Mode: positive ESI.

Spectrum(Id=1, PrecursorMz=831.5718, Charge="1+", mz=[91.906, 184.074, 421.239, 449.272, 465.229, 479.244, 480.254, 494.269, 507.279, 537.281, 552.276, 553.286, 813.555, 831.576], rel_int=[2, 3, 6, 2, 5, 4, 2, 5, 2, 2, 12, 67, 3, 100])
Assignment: No confident match or formula. Retention 10.5 min.

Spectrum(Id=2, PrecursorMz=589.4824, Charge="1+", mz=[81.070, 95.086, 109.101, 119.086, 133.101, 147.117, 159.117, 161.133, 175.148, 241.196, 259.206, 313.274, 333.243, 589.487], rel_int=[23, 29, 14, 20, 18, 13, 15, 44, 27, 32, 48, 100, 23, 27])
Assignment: Likely formula C37H64O5 ([M+H]+, ion C37H65O5+). Class: Glycerolipids. Estimated probability 0.92. Retention 10.3 min.
Assigned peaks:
- 81.070 = C6H9+
- 95.086 = C7H11+
- 109.101 = C8H13+
- 119.086 = C9H11+
- 133.101 = C10H13+
- 147.117 = C11H15+
- 159.117 = C12H15+
- 161.133 = C12H17+
- 175.148 = C13H19+
- 241.196 = C18H25+
- 259.206 = C18H27O+
- 313.274 = C19H37O3+
- 333.243 = C21H33O3+
- 589.487 = C37H65O5+ (precursor)

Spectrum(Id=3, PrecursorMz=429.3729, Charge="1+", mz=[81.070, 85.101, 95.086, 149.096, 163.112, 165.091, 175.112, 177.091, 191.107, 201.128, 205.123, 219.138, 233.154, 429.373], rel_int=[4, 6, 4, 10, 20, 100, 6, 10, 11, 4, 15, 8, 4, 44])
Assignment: The ion is C29H49O2+. Class: Prenol lipids. Estimated probability 0.99. Retention 10.3 min.
Assigned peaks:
- 81.070 = C6H9+
- 85.101 = C6H13+
- 95.086 = C7H11+
- 149.096 = C10H13O+
- 163.112 = C11H15O+
- 165.091 = C10H13O2+
- 175.112 = C12H15O+
- 177.091 = C11H13O2+
- 191.107 = C12H15O2+
- 205.123 = C13H17O2+
- 219.138 = C14H19O2+
- 233.154 = C15H21O2+
- 429.373 = C29H49O2+ (precursor)

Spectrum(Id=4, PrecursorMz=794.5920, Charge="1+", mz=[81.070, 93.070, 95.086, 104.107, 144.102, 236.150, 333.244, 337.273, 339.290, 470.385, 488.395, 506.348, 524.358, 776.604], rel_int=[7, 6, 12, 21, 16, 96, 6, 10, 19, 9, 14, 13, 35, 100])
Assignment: [M+H]+ of DGTS 39:8, C49H79NO7 (rule-based lipid annotation). Retention 10.4 min.
Assigned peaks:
- 81.070 = C6H9+
- 93.070 = C7H9+
- 95.086 = C7H11+
- 144.102 = C7H14NO2+
- 236.150 = C10H22NO5+
- 333.244 = C21H33O3+
- 337.273 = C21H37O3+
- 339.290 = C21H39O3+
- 470.385 = C27H52NO5+
- 488.395 = C27H54NO6+
- 506.348 = C29H48NO6+
- 524.358 = C29H50NO7+

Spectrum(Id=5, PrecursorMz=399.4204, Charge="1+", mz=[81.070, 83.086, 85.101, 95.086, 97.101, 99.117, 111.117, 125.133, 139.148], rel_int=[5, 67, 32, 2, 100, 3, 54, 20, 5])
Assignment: Likely formula C26H54O2 ([M+H]+, ion C26H55O2+). Class: Fatty Acyls. Estimated probability 0.98. Retention 10.3 min.
Assigned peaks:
- 81.070 = C6H9+
- 83.086 = C6H11+
- 85.101 = C6H13+
- 97.101 = C7H13+
- 111.117 = C8H15+
- 125.133 = C9H17+
- 139.148 = C10H19+
Possible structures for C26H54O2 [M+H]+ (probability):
- hexacosane-1,14-diol, CCCCCCCCCCCCC(O)CCCCCCCCCCCCCO, p=0.07
- hexacosane-1,13-diol, CCCCCCCCCCCCCC(O)CCCCCCCCCCCCO, p=0.06
- CCCCCCCCCCCCCCC(O)CCCCCCCCCCCO, p=0.05
- hexacosane-1,16-diol, CCCCCCCCCCC(O)CCCCCCCCCCCCCCCO, p=0.04
- 1,26-Hexacosanediol, OCCCCCCCCCCCCCCCCCCCCCCCCCCO, p=0.04
- other, p=0.74

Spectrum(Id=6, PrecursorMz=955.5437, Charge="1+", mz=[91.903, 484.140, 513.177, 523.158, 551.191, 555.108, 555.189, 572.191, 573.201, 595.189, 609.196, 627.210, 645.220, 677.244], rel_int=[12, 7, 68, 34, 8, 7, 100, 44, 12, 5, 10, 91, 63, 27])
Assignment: Unassigned. Retention 10.5 min.

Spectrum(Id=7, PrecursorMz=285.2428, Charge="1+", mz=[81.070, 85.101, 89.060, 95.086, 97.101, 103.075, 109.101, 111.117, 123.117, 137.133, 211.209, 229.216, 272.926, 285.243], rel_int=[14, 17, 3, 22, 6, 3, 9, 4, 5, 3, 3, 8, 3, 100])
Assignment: The ion is C17H33O3+. Estimated probability 1.00. Retention 10.5 min.
Assigned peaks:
- 81.070 = C6H9+
- 85.101 = C6H13+
- 95.086 = C7H11+
- 97.101 = C7H13+
- 103.075 = C5H11O2+
- 109.101 = C8H13+
- 111.117 = C8H15+
- 123.117 = C9H15+
- 137.133 = C10H17+
- 229.216 = C14H29O2+ loss of C3H4O
- 285.243 = C17H33O3+ (precursor)

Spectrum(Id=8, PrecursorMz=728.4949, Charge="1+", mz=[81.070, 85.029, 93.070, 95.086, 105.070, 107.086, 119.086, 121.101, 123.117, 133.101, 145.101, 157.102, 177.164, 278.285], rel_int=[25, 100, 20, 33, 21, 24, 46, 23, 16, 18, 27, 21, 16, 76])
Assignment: Ion formula probably C39H70NO11+. Estimated probability 0.70. Retention 10.5 min.
Assigned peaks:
- 81.070 = C6H9+
- 85.029 = C4H5O2+
- 93.070 = C7H9+
- 95.086 = C7H11+
- 105.070 = C8H9+
- 107.086 = C8H11+
- 119.086 = C9H11+
- 121.101 = C9H13+
- 123.117 = C9H15+
- 133.101 = C10H13+
- 145.101 = C11H13+
- 157.102 = C12H13+
- 177.164 = C13H21+
- 278.285 = C19H36N+

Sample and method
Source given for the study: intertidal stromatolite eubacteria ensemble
Mass spectrometer: Q Exactive
Preparation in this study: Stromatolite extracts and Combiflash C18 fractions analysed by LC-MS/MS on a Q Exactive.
Study design: Stromatolite samples from an intertidal pool were profiled by LC-MS/MS for natural products. Four subsamples (flags) were extracted, and one bulk extract was separated into C18 flash chromatography fractions.
This injection: setting: intertidal pool; flag: 7; material: stromatolite
Dataset: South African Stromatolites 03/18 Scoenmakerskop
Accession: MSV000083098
